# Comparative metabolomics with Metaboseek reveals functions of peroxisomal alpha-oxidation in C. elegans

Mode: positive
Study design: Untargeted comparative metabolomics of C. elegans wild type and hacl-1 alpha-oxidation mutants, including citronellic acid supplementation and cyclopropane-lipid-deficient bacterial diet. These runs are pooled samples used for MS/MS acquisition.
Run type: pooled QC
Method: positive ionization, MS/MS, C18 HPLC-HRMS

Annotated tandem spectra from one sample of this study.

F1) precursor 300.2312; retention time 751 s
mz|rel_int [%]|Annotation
67.055|11|C5H7+
72.045|6|C3H6NO+
79.054|9|C6H7+
81.070|7|C6H9+
86.060|3|C4H8NO+
91.054|8|C7H7+
93.070|9|C7H9+
95.085|5|C7H11+
98.060|20|C5H8NO+
105.070|3|C8H9+
107.085|4|C8H11+
111.068|3|
117.070|3|C9H9+
119.085|3|C9H11+
124.075|21|C7H10NO+
133.101|4|C10H13+
145.101|3|C11H13+
300.231|100|C20H30NO+ (precursor)
ID: The ion is C20H30NO+. Estimated probability 0.93.

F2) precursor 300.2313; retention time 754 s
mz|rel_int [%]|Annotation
67.055|11|C5H7+
72.045|5|C3H6NO+
79.054|10|C6H7+
81.070|8|C6H9+
86.060|5|C4H8NO+
91.054|9|C7H7+
93.070|7|C7H9+
95.085|4|C7H11+
98.060|19|C5H8NO+
105.070|7|C8H9+
107.085|5|C8H11+
119.085|6|C9H11+
124.075|20|C7H10NO+
131.085|5|C10H11+
133.101|5|C10H13+
145.101|4|C11H13+
222.939|6|
300.231|100|C20H30NO+ (precursor)
ID: The ion is C20H30NO+. Estimated probability 0.93.

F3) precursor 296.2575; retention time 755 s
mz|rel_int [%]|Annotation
86.060|57|C4H8NO+
95.085|3|C7H11+
98.060|14|C5H8NO+
278.247|49|C18H32NO+ (loss of H2O)
296.258|100|C18H34NO2+ (precursor)
ID: The ion is C18H34NO2+. Estimated probability 0.99.

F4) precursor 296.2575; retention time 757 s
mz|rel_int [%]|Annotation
86.060|55|C4H8NO+
95.085|3|C7H11+
98.060|13|C5H8NO+
223.830|2|
278.247|46|C18H32NO+ (loss of H2O)
296.258|100|C18H34NO2+ (precursor)
ID: The ion is C18H34NO2+. Estimated probability 0.99.

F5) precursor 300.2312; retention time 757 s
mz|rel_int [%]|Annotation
55.055|3|C4H7+
67.055|8|C5H7+
72.045|5|C3H6NO+
79.054|8|C6H7+
81.070|5|C6H9+
86.060|4|C4H8NO+
91.054|6|C7H7+
93.070|9|C7H9+
95.085|4|C7H11+
98.060|16|C5H8NO+
105.070|5|C8H9+
107.086|6|C8H11+
124.075|18|C7H10NO+
145.101|4|C11H13+
179.060|3|
179.069|4|
215.179|5|C16H23+ (loss of C4H7NO)
300.231|100|C20H30NO+ (precursor)
ID: The ion is C20H30NO+. Estimated probability 0.93.

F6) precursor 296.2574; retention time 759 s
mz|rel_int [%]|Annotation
62.060|25|C2H8NO+
67.055|6|C5H7+
69.070|4|C5H9+
81.070|10|C6H9+
86.060|62|C4H8NO+
95.086|8|C7H11+
98.060|6|C5H8NO+
109.101|3|C8H13+
222.942|4|
278.247|45|C18H32NO+ (loss of H2O)
296.258|100|C18H34NO2+ (precursor)
ID: Fragments are those of a N-acylethanolamine. Mass fits NAE 16:2, C18H33NO2, as [M+H]+.

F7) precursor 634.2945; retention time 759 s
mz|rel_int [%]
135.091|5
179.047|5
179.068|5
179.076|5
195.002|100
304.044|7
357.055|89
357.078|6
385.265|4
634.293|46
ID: No confident match or formula.

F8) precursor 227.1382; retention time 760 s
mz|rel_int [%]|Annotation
68.050|55|C4H6N+
69.070|5|C5H9+
70.065|12|C4H8N+
85.076|4|C4H9N2+
86.097|28|C5H12N+
113.071|45|C5H9N2O+
153.138|16|C9H17N2+ (loss of C2H2O3)
181.133|100|C10H17N2O+ (loss of CH2O2)
227.138|10|C11H19N2O3+ (precursor)
ID: Likely formula C11H18N2O3 ([M+H]+, ion C11H19N2O3+). Estimated probability 0.97.

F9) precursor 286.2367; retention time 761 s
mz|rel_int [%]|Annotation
62.060|100|C2H8NO+
67.054|5|C5H7+
81.070|10|C6H9+
83.086|5|C6H11+
95.085|14|C7H11+
97.101|5|C7H13+
109.101|12|C8H13+
123.116|8|C9H15+
179.179|8|C13H23+
189.163|7|C14H21+ (loss of C2H11NO3)
207.173|6|C14H23O+ (loss of C2H9NO2)
268.226|15|C16H30NO2+ (loss of H2O)
269.210|6|C16H29O3+ (loss of NH3)
286.237|28|C16H32NO3+ (precursor)
ID: Likely formula C16H31NO3 ([M+H]+, ion C16H32NO3+). Estimated probability 0.96.

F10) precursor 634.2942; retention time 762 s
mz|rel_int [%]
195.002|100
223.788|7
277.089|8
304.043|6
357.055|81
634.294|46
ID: No confident match or formula.

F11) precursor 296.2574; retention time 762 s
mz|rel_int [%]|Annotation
55.055|3|C4H7+
62.060|60|C2H8NO+
67.054|5|C5H7+
69.070|4|C5H9+
81.070|9|C6H9+
83.086|3|C6H11+
86.060|63|C4H8NO+
95.085|9|C7H11+
98.060|11|C5H8NO+
109.101|4|C8H13+
225.738|3|
278.247|49|C18H32NO+ (loss of H2O)
296.258|100|C18H34NO2+ (precursor)
ID: [M+H]+ of NAE 16:2, C18H33NO2 (rule-based lipid annotation).

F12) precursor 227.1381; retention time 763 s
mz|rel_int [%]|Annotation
68.050|79|C4H6N+
70.065|19|C4H8N+
86.096|60|C5H12N+
113.071|8|C5H9N2O+
132.102|5|C6H14NO2+ (loss of C5H5NO)
153.138|29|C9H17N2+ (loss of C2H2O3)
181.133|100|C10H17N2O+ (loss of CH2O2)
227.138|16|C11H19N2O3+ (precursor)
ID: Likely formula C11H18N2O3 ([M+H]+, ion C11H19N2O3+). Estimated probability 0.88.
Structure candidates for C11H18N2O3 [M+H]+, most likely first: cyclo(L-Leu-L-4-Hyp), CC(C)CC1NC(=O)C2CC(O)CN2C1=O, p=0.12 | CC(C)CC1NC(=O)C2C(O)CCN2C1=O, p=0.10 | CCC(C)C1NC(=O)C2C(O)CCN2C1=O, p=0.07 | CCC(C)C1NC(=O)C2CCC(O)N2C1=O, p=0.04 | Staphyloamide A, CCC(C)C1NC(=O)C2(O)CCCN2C1=O, p=0.04 | something else, p=0.63

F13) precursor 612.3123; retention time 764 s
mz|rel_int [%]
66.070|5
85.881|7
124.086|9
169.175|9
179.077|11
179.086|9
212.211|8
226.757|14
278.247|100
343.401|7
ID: No confident match or formula.

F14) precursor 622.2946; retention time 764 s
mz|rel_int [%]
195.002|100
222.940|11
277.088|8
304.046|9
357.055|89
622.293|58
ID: Unassigned.

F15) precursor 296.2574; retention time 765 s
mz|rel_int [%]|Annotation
62.060|15|C2H8NO+
75.985|4|
81.070|4|C6H9+
85.879|6|
86.060|56|C4H8NO+
95.085|6|C7H11+
98.060|16|C5H8NO+
136.882|4|
155.074|4|
169.175|4|
179.063|4|
179.076|5|
179.085|7|
207.846|4|
272.966|4|
278.247|53|C18H32NO+ (loss of H2O)
284.924|4|
296.258|100|C18H34NO2+ (precursor)
ID: The ion is C18H34NO2+. Estimated probability 0.99.

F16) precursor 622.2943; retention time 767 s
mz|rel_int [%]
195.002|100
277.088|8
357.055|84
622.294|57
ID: Unknown.

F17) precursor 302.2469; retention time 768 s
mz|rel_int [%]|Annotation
55.055|4|C4H7+
63.883|3|
67.055|12|C5H7+
68.923|3|
79.054|5|C6H7+
81.070|6|C6H9+
85.883|3|
91.054|3|C7H7+
93.070|7|C7H9+
94.112|3|
95.085|7|C7H11+
98.060|12|C5H8NO+
105.069|3|C8H9+
107.085|3|C8H11+
119.085|4|C9H11+
179.049|3|
226.081|4|
302.247|100|C20H32NO+ (precursor)
ID: The ion is C20H32NO+. Estimated probability 0.95.

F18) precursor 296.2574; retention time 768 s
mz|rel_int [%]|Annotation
62.060|76|C2H8NO+
67.055|6|C5H7+
78.060|4|
81.070|9|C6H9+
85.883|5|
85.892|4|
86.060|46|C4H8NO+
95.085|9|C7H11+
98.060|13|C5H8NO+
109.101|6|C8H13+
124.054|5|
169.169|6|
179.033|6|
179.064|6|
179.074|5|
179.083|4|
278.247|49|C18H32NO+ (loss of H2O)
296.257|100|C18H34NO2+ (precursor)
ID: Lipid: NAE 16:2 (C18H33NO2, [M+H]+).

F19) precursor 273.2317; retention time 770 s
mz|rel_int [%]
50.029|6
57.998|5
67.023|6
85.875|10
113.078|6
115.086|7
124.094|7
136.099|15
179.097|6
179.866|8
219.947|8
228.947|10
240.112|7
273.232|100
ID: Unassigned.

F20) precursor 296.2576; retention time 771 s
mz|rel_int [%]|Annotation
62.060|41|C2H8NO+
81.070|10|C6H9+
85.878|8|
85.881|12|
85.894|9|
86.060|53|C4H8NO+
86.936|7|
98.060|14|C5H8NO+
107.938|7|
124.107|7|
179.033|9|
179.075|12|
179.083|11|
205.158|7|
225.958|8|
225.969|9|
278.247|37|C18H32NO+ (loss of H2O)
296.258|100|C18H34NO2+ (precursor)
ID: Fragments are those of a N-acylethanolamine. Mass fits NAE 16:2, C18H33NO2, as [M+H]+.
